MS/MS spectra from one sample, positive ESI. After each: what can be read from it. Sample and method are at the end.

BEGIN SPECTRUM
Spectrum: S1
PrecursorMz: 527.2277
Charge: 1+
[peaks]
mz 79.055 abund 35
mz 81.071 abund 33
mz 91.055 abund 81 <C7H7+>
mz 93.070 abund 106 <C7H9+>
mz 95.050 abund 111 <C6H7O+>
mz 95.086 abund 39
mz 105.034 abund 1000 <C7H5O+>
mz 105.070 abund 168 <C8H9+>
mz 107.086 abund 89 <C8H11+>
mz 109.065 abund 83 <C7H9O+>
mz 121.065 abund 124 <C8H9O+>
mz 121.101 abund 48 <C9H13+>
mz 123.080 abund 87 <C8H11O+>
mz 133.065 abund 116 <C9H9O+>
mz 133.101 abund 42 <C10H13+>
mz 135.081 abund 77 <C9H11O+>
mz 137.096 abund 88 <C9H13O+>
mz 147.080 abund 35
mz 149.060 abund 48 <C9H9O2+>
mz 149.097 abund 40 <C10H13O+>
mz 151.075 abund 47 <C9H11O2+>
mz 157.101 abund 39
mz 161.096 abund 81 <C11H13O+>
mz 171.080 abund 38
mz 183.117 abund 46 <C14H15+>
mz 195.117 abund 74 <C15H15+>
mz 197.096 abund 42 <C14H13O+>
mz 211.112 abund 36
mz 213.128 abund 43 <C15H17O+>
mz 235.148 abund 36
mz 281.154 abund 76 <C19H21O2+>
mz 299.163 abund 97
mz 309.149 abund 110 <C20H21O3+>
mz 327.158 abund 160
mz 345.170 abund 175 <C20H25O5+>
mz 527.225 abund 106 <C29H35O9+ (precursor)>
END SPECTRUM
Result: Ion formula C29H35O9+; adduct and structure open. Collision energy 27.5.

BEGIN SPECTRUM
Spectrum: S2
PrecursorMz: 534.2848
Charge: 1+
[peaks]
mz 79.055 abund 90 <C6H7+>
mz 91.055 abund 26
mz 93.070 abund 57 <C7H9+>
mz 105.070 abund 32
mz 107.050 abund 1000 <C7H7O+>
mz 129.070 abund 14
mz 131.086 abund 40 <C10H11+>
mz 134.096 abund 158 <C9H12N+>
mz 143.086 abund 40 <C11H11+>
mz 147.080 abund 43 <C10H11O+>
mz 149.060 abund 171 <C9H9O2+>
mz 155.086 abund 31
mz 165.069 abund 16
mz 167.085 abund 33
mz 169.101 abund 26
mz 178.078 abund 28
mz 179.085 abund 82 <C14H11+>
mz 181.101 abund 58 <C14H13+>
mz 191.086 abund 50 <C15H11+>
mz 192.094 abund 44
mz 193.101 abund 79 <C15H13+>
mz 194.118 abund 629 <C11H16NO2+>
mz 195.117 abund 51 <C15H15+>
mz 197.133 abund 15
mz 206.109 abund 239 <C16H14+•>
mz 208.124 abund 14
mz 211.148 abund 30
mz 221.132 abund 230 <C17H17+>
mz 223.148 abund 60 <C17H19+>
mz 239.142 abund 152 <C17H19O+>
mz 281.154 abund 53 <C19H21O2+>
mz 299.164 abund 57 <C19H23O3+>
mz 341.176 abund 44 <C21H25O4+>
mz 474.264 abund 144 <C30H36NO4+ loss of C2H4O2>
mz 492.277 abund 14
mz 534.285 abund 615 <C32H40NO6+ (precursor)>
END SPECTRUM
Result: Ion formula C32H40NO6+; adduct and structure open. Collision energy 27.5.

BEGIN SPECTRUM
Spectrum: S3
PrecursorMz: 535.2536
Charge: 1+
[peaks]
mz 81.071 abund 163 <C6H9+>
mz 95.086 abund 670 <C7H11+>
mz 105.070 abund 269 <C8H9+>
mz 119.086 abund 154 <C9H11+>
mz 121.101 abund 159 <C9H13+>
mz 123.080 abund 898 <C8H11O+>
mz 131.086 abund 441 <C10H11+>
mz 133.065 abund 137 <C9H9O+>
mz 137.096 abund 414 <C9H13O+>
mz 143.085 abund 376 <C11H11+>
mz 145.102 abund 286 <C11H13+>
mz 149.096 abund 449 <C10H13O+>
mz 157.101 abund 320 <C12H13+>
mz 159.080 abund 525 <C11H11O+>
mz 159.117 abund 175 <C12H15+>
mz 161.096 abund 164 <C11H13O+>
mz 169.101 abund 353 <C13H13+>
mz 173.096 abund 304 <C12H13O+>
mz 183.117 abund 447 <C14H15+>
mz 184.073 abund 282 <C9H12O4+•>
mz 187.112 abund 167 <C13H15O+>
mz 197.096 abund 338 <C14H13O+>
mz 207.117 abund 144 <C16H15+>
mz 211.112 abund 269 <C15H15O+>
mz 223.149 abund 138 <C17H19+>
mz 225.127 abund 143 <C16H17O+>
mz 225.164 abund 153 <C17H21+>
mz 249.163 abund 150 <C19H21+>
mz 253.158 abund 322 <C18H21O+>
mz 267.174 abund 483 <C19H23O+>
mz 277.158 abund 283 <C20H21O+>
mz 295.170 abund 1000 <C20H23O2+>
mz 313.180 abund 960 <C20H25O3+>
mz 355.190 abund 967 <C22H27O4+>
mz 373.201 abund 424 <C22H29O5+>
mz 433.222 abund 401 <C24H33O7+>
END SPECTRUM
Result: Ion formula C28H39O10+; adduct and structure open. Collision energy 27.5.

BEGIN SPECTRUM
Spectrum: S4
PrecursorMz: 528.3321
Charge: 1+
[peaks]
mz 79.055 abund 47 <C6H7+>
mz 91.055 abund 10
mz 93.070 abund 26
mz 95.050 abund 13
mz 105.034 abund 59 <C7H5O+>
mz 105.070 abund 16
mz 106.037 abund 13
mz 107.049 abund 771 <C7H7O+>
mz 107.086 abund 11
mz 119.086 abund 11
mz 121.065 abund 10
mz 133.065 abund 25
mz 133.101 abund 24
mz 134.096 abund 29
mz 145.101 abund 10
mz 149.060 abund 211 <C9H9O2+>
mz 157.101 abund 11
mz 194.117 abund 1000 <C11H16NO2+>
mz 346.173 abund 11
mz 528.332 abund 441 <C31H46NO6+ (precursor)>
END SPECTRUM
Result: Ion formula C31H46NO6+; adduct and structure open. Class: Prenol lipids. Collision energy 27.5.

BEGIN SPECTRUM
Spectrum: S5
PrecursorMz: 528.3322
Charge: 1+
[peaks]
mz 79.055 abund 44 <C6H7+>
mz 91.055 abund 10
mz 107.050 abund 658 <C7H7O+>
mz 107.086 abund 26
mz 119.086 abund 10
mz 133.101 abund 11
mz 134.096 abund 13
mz 149.060 abund 180 <C9H9O2+>
mz 194.118 abund 1000 <C11H16NO2+>
mz 528.334 abund 171 <C31H46NO6+ (precursor)>
END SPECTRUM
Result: Ion formula C31H46NO6+; adduct and structure open. Class: Prenol lipids. Collision energy 27.5.

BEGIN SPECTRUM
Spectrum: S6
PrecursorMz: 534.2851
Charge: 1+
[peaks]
mz 79.055 abund 69 <C6H7+>
mz 93.070 abund 41 <C7H9+>
mz 105.070 abund 17
mz 107.050 abund 1000 <C7H7O+>
mz 109.065 abund 15
mz 129.070 abund 36
mz 131.086 abund 39
mz 134.097 abund 111 <C9H12N+>
mz 143.085 abund 18
mz 145.065 abund 14
mz 147.080 abund 81 <C10H11O+>
mz 149.060 abund 167 <C9H9O2+>
mz 155.086 abund 15
mz 159.081 abund 29
mz 167.086 abund 14
mz 169.101 abund 32
mz 179.086 abund 76 <C14H11+>
mz 181.101 abund 35
mz 183.117 abund 16
mz 191.086 abund 36
mz 192.093 abund 30
mz 193.102 abund 46 <C15H13+>
mz 194.118 abund 612 <C11H16NO2+>
mz 195.117 abund 28
mz 197.096 abund 17
mz 206.109 abund 150 <C16H14+•>
mz 211.148 abund 16
mz 221.132 abund 161 <C17H17+>
mz 223.149 abund 34
mz 239.143 abund 202 <C17H19O+>
mz 281.154 abund 18
mz 299.164 abund 116 <C19H23O3+>
mz 341.174 abund 58
mz 474.264 abund 79 <C30H36NO4+ loss of C2H4O2>
mz 492.277 abund 16
mz 534.285 abund 640 <C32H40NO6+ (precursor)>
END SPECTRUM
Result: Ion formula C32H40NO6+; adduct and structure open. Collision energy 27.5.

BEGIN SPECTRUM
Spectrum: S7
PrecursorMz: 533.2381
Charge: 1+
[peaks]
mz 69.070 abund 135 <C5H9+>
mz 97.065 abund 333 <C6H9O+>
mz 105.070 abund 234 <C8H9+>
mz 123.080 abund 154 <C8H11O+>
mz 143.086 abund 143 <C11H11+>
mz 159.081 abund 258 <C11H11O+>
mz 169.101 abund 283 <C13H13+>
mz 181.101 abund 323 <C14H13+>
mz 183.116 abund 132 <C14H15+>
mz 185.096 abund 147 <C13H13O+>
mz 193.101 abund 153 <C15H13+>
mz 195.117 abund 454 <C15H15+>
mz 197.096 abund 291 <C14H13O+>
mz 197.133 abund 287 <C15H17+>
mz 207.117 abund 409 <C16H15+>
mz 209.096 abund 303 <C15H13O+>
mz 211.112 abund 465 <C15H15O+>
mz 223.112 abund 497 <C16H15O+>
mz 223.149 abund 125 <C17H19+>
mz 225.127 abund 284 <C16H17O+>
mz 232.125 abund 245 <C18H16+•>
mz 235.112 abund 268 <C17H15O+>
mz 237.164 abund 126 <C18H21+>
mz 241.122 abund 238 <C16H17O2+>
mz 247.148 abund 134 <C19H19+>
mz 251.143 abund 145 <C18H19O+>
mz 253.123 abund 336 <C17H17O2+>
mz 260.119 abund 136 <C19H16O+•>
mz 265.158 abund 425 <C19H21O+>
mz 275.144 abund 149 <C20H19O+>
mz 293.153 abund 1000 <C20H21O2+>
mz 311.164 abund 599 <C20H23O3+>
mz 313.142 abund 282
mz 353.175 abund 295 <C22H25O4+>
mz 371.185 abund 254 <C22H27O5+>
mz 373.164 abund 329 <C21H25O6+>
END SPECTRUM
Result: Ion formula C28H37O10+; adduct and structure open. Collision energy 27.5.

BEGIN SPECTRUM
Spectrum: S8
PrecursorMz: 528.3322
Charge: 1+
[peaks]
mz 79.055 abund 41 <C6H7+>
mz 93.070 abund 10
mz 107.050 abund 579 <C7H7O+>
mz 107.086 abund 17
mz 109.101 abund 10
mz 119.086 abund 29
mz 121.101 abund 34
mz 133.101 abund 12
mz 134.097 abund 45 <C9H12N+>
mz 135.117 abund 10
mz 145.101 abund 10
mz 149.060 abund 158 <C9H9O2+>
mz 169.101 abund 11
mz 194.118 abund 1000 <C11H16NO2+>
mz 317.211 abund 41 <C20H29O3+>
mz 510.324 abund 98
mz 528.332 abund 94 <C31H46NO6+ (precursor)>
END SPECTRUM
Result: Ion formula C31H46NO6+; adduct and structure open. Class: Prenol lipids. Collision energy 27.5.

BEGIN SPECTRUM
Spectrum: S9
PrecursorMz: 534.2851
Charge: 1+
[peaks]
mz 79.055 abund 79 <C6H7+>
mz 93.071 abund 56 <C7H9+>
mz 105.070 abund 31
mz 107.050 abund 1000 <C7H7O+>
mz 109.065 abund 25
mz 129.070 abund 31
mz 131.086 abund 38
mz 134.096 abund 148 <C9H12N+>
mz 143.086 abund 34
mz 147.081 abund 57 <C10H11O+>
mz 149.060 abund 164 <C9H9O2+>
mz 155.086 abund 31
mz 159.080 abund 15
mz 169.102 abund 25
mz 179.085 abund 74 <C14H11+>
mz 181.101 abund 59 <C14H13+>
mz 183.117 abund 32
mz 191.086 abund 34
mz 192.094 abund 42
mz 193.101 abund 56 <C15H13+>
mz 194.118 abund 626 <C11H16NO2+>
mz 195.117 abund 33
mz 197.096 abund 26
mz 197.133 abund 23
mz 206.109 abund 184 <C16H14+•>
mz 211.148 abund 14
mz 221.132 abund 163 <C17H17+>
mz 223.149 abund 52 <C17H19+>
mz 224.120 abund 29
mz 239.143 abund 203 <C17H19O+>
mz 281.154 abund 15
mz 299.165 abund 119 <C19H23O3+>
mz 341.176 abund 67
mz 474.263 abund 71 <C30H36NO4+ loss of C2H4O2>
mz 492.274 abund 40 <C30H38NO5+ loss of C2H2O>
mz 534.285 abund 799 <C32H40NO6+ (precursor)>
END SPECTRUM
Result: Ion formula C32H40NO6+; adduct and structure open. Collision energy 27.5.

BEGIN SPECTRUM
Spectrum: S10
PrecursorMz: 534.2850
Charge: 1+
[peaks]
mz 74.061 abund 16
mz 79.055 abund 74 <C6H7+>
mz 91.054 abund 29
mz 93.070 abund 34
mz 105.070 abund 18
mz 107.050 abund 1000 <C7H7O+>
mz 109.065 abund 17
mz 129.070 abund 45 <C10H9+>
mz 131.086 abund 45 <C10H11+>
mz 134.097 abund 109 <C9H12N+>
mz 143.086 abund 17
mz 147.080 abund 58 <C10H11O+>
mz 149.060 abund 156 <C9H9O2+>
mz 155.085 abund 29
mz 159.080 abund 31
mz 169.101 abund 18
mz 179.085 abund 76 <C14H11+>
mz 180.093 abund 15
mz 181.101 abund 45 <C14H13+>
mz 183.116 abund 15
mz 191.086 abund 42 <C15H11+>
mz 193.102 abund 49 <C15H13+>
mz 194.118 abund 584 <C11H16NO2+>
mz 195.116 abund 32
mz 206.109 abund 131 <C16H14+•>
mz 209.133 abund 15
mz 211.149 abund 15
mz 221.133 abund 153 <C17H17+>
mz 223.148 abund 18
mz 237.128 abund 30
mz 239.143 abund 254 <C17H19O+>
mz 299.164 abund 101 <C19H23O3+>
mz 341.174 abund 46 <C21H25O4+>
mz 474.265 abund 71 <C30H36NO4+ loss of C2H4O2>
mz 492.277 abund 16
mz 534.285 abund 729 <C32H40NO6+ (precursor)>
END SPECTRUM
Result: Ion formula C32H40NO6+; adduct and structure open. Collision energy 27.5.

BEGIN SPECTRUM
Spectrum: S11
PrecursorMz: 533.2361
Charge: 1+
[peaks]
mz 85.029 abund 19
mz 91.055 abund 21
mz 93.070 abund 26
mz 95.086 abund 16
mz 97.029 abund 54 <C5H5O2+>
mz 105.070 abund 67 <C8H9+>
mz 107.086 abund 19
mz 119.086 abund 53 <C9H11+>
mz 131.085 abund 23
mz 133.102 abund 18
mz 135.080 abund 16
mz 143.086 abund 23
mz 145.101 abund 23
mz 155.085 abund 30
mz 156.093 abund 16
mz 157.101 abund 67 <C12H13+>
mz 159.117 abund 23
mz 169.101 abund 56 <C13H13+>
mz 171.117 abund 25
mz 181.101 abund 31
mz 182.109 abund 16
mz 183.117 abund 32
mz 187.113 abund 16
mz 191.143 abund 30
mz 193.101 abund 24
mz 195.117 abund 18
mz 197.133 abund 31
mz 199.150 abund 18
mz 335.162 abund 55 <C20H24NaO3+>
mz 353.172 abund 82 <C20H26NaO4+>
mz 371.182 abund 232 <C20H28NaO5+>
mz 395.182 abund 32
mz 413.193 abund 1000 <C22H30NaO6+>
mz 463.825 abund 17
mz 473.215 abund 517 <C24H34NaO8+ loss of C2H4O2>
mz 533.236 abund 464 <C26H38NaO10+ (precursor)>
END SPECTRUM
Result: Ion C26H38NaO10+, likely [M+Na]+ of C26H38O10; structure open. Collision energy 27.5.

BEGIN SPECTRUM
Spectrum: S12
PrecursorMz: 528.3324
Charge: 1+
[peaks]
mz 79.055 abund 68 <C6H7+>
mz 81.071 abund 11
mz 91.055 abund 17
mz 93.070 abund 55 <C7H9+>
mz 95.050 abund 12
mz 95.086 abund 16
mz 105.034 abund 10
mz 105.070 abund 60 <C8H9+>
mz 107.050 abund 876 <C7H7O+>
mz 107.086 abund 18
mz 119.086 abund 44 <C9H11+>
mz 121.065 abund 49 <C8H9O+>
mz 121.101 abund 39
mz 133.102 abund 42 <C10H13+>
mz 134.096 abund 20
mz 134.105 abund 13
mz 145.101 abund 15
mz 147.081 abund 11
mz 149.060 abund 211 <C9H9O2+>
mz 159.117 abund 11
mz 161.096 abund 18
mz 163.112 abund 14
mz 180.102 abund 50 <C10H14NO2+>
mz 183.118 abund 12
mz 185.133 abund 11
mz 194.118 abund 1000 <C11H16NO2+>
mz 295.170 abund 17
mz 312.170 abund 11
mz 313.181 abund 40
mz 330.178 abund 16
mz 331.191 abund 18
mz 373.202 abund 54 <C22H29O5+>
mz 466.246 abund 11
mz 480.007 abund 11
mz 510.326 abund 13
mz 528.333 abund 508 <C31H46NO6+ (precursor)>
END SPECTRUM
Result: Ion formula C31H46NO6+; adduct and structure open. Class: Prenol lipids. Collision energy 27.5.

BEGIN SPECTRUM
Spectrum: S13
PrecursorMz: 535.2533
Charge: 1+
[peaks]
mz 91.055 abund 225 <C7H7+>
mz 93.070 abund 207 <C7H9+>
mz 95.086 abund 229 <C7H11+>
mz 99.044 abund 102 <C5H7O2+>
mz 105.070 abund 333 <C8H9+>
mz 107.086 abund 283 <C8H11+>
mz 109.065 abund 93 <C7H9O+>
mz 111.044 abund 199 <C6H7O2+>
mz 114.092 abund 97
mz 117.070 abund 93 <C9H9+>
mz 119.086 abund 275 <C9H11+>
mz 121.065 abund 238 <C8H9O+>
mz 121.101 abund 107 <C9H13+>
mz 123.081 abund 295 <C8H11O+>
mz 133.101 abund 195 <C10H13+>
mz 135.080 abund 269 <C9H11O+>
mz 137.060 abund 503 <C8H9O2+>
mz 143.086 abund 170 <C11H11+>
mz 145.101 abund 223 <C11H13+>
mz 149.060 abund 93 <C9H9O2+>
mz 149.096 abund 249 <C10H13O+>
mz 151.112 abund 196 <C10H15O+>
mz 159.116 abund 161
mz 163.076 abund 103 <C10H11O2+>
mz 169.102 abund 154 <C13H13+>
mz 173.096 abund 108 <C12H13O+>
mz 183.117 abund 101 <C14H15+>
mz 191.106 abund 358 <C12H15O2+>
mz 197.132 abund 112 <C15H17+>
mz 267.175 abund 160 <C19H23O+>
mz 285.184 abund 1000 <C19H25O2+>
mz 295.170 abund 326 <C20H23O2+>
mz 313.180 abund 875 <C20H25O3+>
mz 355.189 abund 285
mz 373.202 abund 284 <C22H29O5+>
mz 433.222 abund 114 <C24H33O7+>
END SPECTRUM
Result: Ion formula C28H39O10+; adduct and structure open. Collision energy 27.5.

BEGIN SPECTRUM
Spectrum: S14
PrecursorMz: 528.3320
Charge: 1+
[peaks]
mz 79.055 abund 34
mz 95.050 abund 29
mz 95.086 abund 11
mz 105.034 abund 79 <C7H5O+>
mz 105.070 abund 26
mz 106.037 abund 12
mz 107.050 abund 594 <C7H7O+>
mz 107.086 abund 34
mz 119.086 abund 22
mz 121.101 abund 22
mz 133.101 abund 32
mz 134.096 abund 32
mz 149.060 abund 166 <C9H9O2+>
mz 183.117 abund 11
mz 194.118 abund 1000 <C11H16NO2+>
mz 317.211 abund 11
mz 328.163 abund 28
mz 510.320 abund 70
mz 528.332 abund 137 <C31H46NO6+ (precursor)>
END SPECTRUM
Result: Ion formula C31H46NO6+; adduct and structure open. Class: Prenol lipids. Collision energy 27.5.

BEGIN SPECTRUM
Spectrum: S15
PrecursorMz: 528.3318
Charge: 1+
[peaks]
mz 79.055 abund 36
mz 95.050 abund 10
mz 105.070 abund 28
mz 107.049 abund 604 <C7H7O+>
mz 107.086 abund 32
mz 119.086 abund 12
mz 121.101 abund 22
mz 123.117 abund 10
mz 133.102 abund 10
mz 134.097 abund 14
mz 135.117 abund 10
mz 149.060 abund 179 <C9H9O2+>
mz 171.116 abund 10
mz 194.118 abund 1000 <C11H16NO2+>
mz 510.321 abund 40 <C31H44NO5+ loss of H2O>
mz 528.333 abund 94 <C31H46NO6+ (precursor)>
END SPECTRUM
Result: Ion formula C31H46NO6+; adduct and structure open. Class: Prenol lipids. Collision energy 27.5.

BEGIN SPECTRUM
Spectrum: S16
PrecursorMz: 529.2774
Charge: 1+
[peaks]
mz 71.076 abund 6
mz 81.032 abund 11 <C3H6NaO+>
mz 93.071 abund 7
mz 95.086 abund 9
mz 105.070 abund 14 <C8H9+>
mz 107.086 abund 12 <C8H11+>
mz 119.086 abund 16 <C9H11+>
mz 127.037 abund 238 <C4H8NaO3+>
mz 133.101 abund 12 <C10H13+>
mz 135.081 abund 16 <C9H11O+>
mz 143.085 abund 10 <C11H11+>
mz 145.102 abund 12 <C11H13+>
mz 157.102 abund 8
mz 161.097 abund 8
mz 163.113 abund 8
mz 181.101 abund 8
mz 305.189 abund 42 <C20H26NaO+>
mz 323.198 abund 13 <C20H28NaO2+>
mz 365.209 abund 60 <C22H30NaO3+>
mz 383.219 abund 30 <C22H32NaO4+>
mz 409.238 abund 33 <C26H33O4+>
mz 427.245 abund 17 <C24H36NaO5+>
mz 445.446 abund 7
mz 469.254 abund 58
mz 529.277 abund 1000 <C28H42NaO8+ (precursor)>
END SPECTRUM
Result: Ion C28H42NaO8+, likely [M+Na]+ of C28H42O8; structure open. Class: Prenol lipids. Collision energy 27.5.

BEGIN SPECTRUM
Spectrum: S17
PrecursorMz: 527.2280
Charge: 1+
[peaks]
mz 93.071 abund 62 <C7H9+>
mz 95.050 abund 103 <C6H7O+>
mz 95.086 abund 35
mz 105.034 abund 1000 <C7H5O+>
mz 105.070 abund 58 <C8H9+>
mz 109.065 abund 42 <C7H9O+>
mz 119.086 abund 30
mz 121.065 abund 40 <C8H9O+>
mz 121.101 abund 69 <C9H13+>
mz 123.044 abund 56 <C7H7O2+>
mz 123.080 abund 63 <C8H11O+>
mz 133.065 abund 104 <C9H9O+>
mz 133.101 abund 32
mz 137.060 abund 37
mz 149.060 abund 40 <C9H9O2+>
mz 149.096 abund 66 <C10H13O+>
mz 159.080 abund 42 <C11H11O+>
mz 165.091 abund 33
mz 177.091 abund 80 <C11H13O2+>
mz 179.107 abund 37
mz 183.117 abund 34
mz 185.096 abund 21
mz 197.096 abund 39
mz 207.100 abund 79
mz 211.112 abund 36
mz 221.133 abund 21
mz 239.142 abund 27
mz 253.159 abund 31
mz 271.169 abund 36
mz 281.153 abund 46 <C19H21O2+>
mz 283.133 abund 34
mz 309.147 abund 38
mz 317.175 abund 48 <C19H25O4+>
mz 327.158 abund 119
mz 345.170 abund 314 <C20H25O5+>
mz 527.227 abund 122 <C29H35O9+ (precursor)>
END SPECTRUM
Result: Ion formula C29H35O9+; adduct and structure open. Class: Prenol lipids. Collision energy 27.5.

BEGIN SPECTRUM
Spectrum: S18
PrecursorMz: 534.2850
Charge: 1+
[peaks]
mz 79.055 abund 79 <C6H7+>
mz 91.055 abund 28
mz 93.070 abund 40 <C7H9+>
mz 105.070 abund 31
mz 107.050 abund 1000 <C7H7O+>
mz 129.070 abund 30
mz 131.086 abund 35
mz 134.097 abund 128 <C9H12N+>
mz 143.086 abund 27
mz 147.080 abund 63 <C10H11O+>
mz 149.060 abund 162 <C9H9O2+>
mz 155.086 abund 15
mz 159.081 abund 33
mz 167.085 abund 14
mz 169.101 abund 32
mz 178.078 abund 14
mz 179.085 abund 68 <C14H11+>
mz 180.093 abund 15
mz 181.101 abund 37
mz 183.117 abund 27
mz 191.086 abund 35
mz 193.102 abund 40 <C15H13+>
mz 194.118 abund 593 <C11H16NO2+>
mz 195.117 abund 32
mz 197.096 abund 25
mz 197.133 abund 26
mz 206.109 abund 153 <C16H14+•>
mz 211.149 abund 30
mz 221.132 abund 147 <C17H17+>
mz 223.149 abund 40 <C17H19+>
mz 239.143 abund 206 <C17H19O+>
mz 299.164 abund 116 <C19H23O3+>
mz 341.176 abund 49 <C21H25O4+>
mz 474.263 abund 78 <C30H36NO4+ loss of C2H4O2>
mz 492.274 abund 34
mz 534.285 abund 705 <C32H40NO6+ (precursor)>
END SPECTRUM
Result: Ion formula C32H40NO6+; adduct and structure open. Collision energy 27.5.

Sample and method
Species named by the depositors: Taxus wallichiana var. chinensis
MS platform: Q Exactive
Data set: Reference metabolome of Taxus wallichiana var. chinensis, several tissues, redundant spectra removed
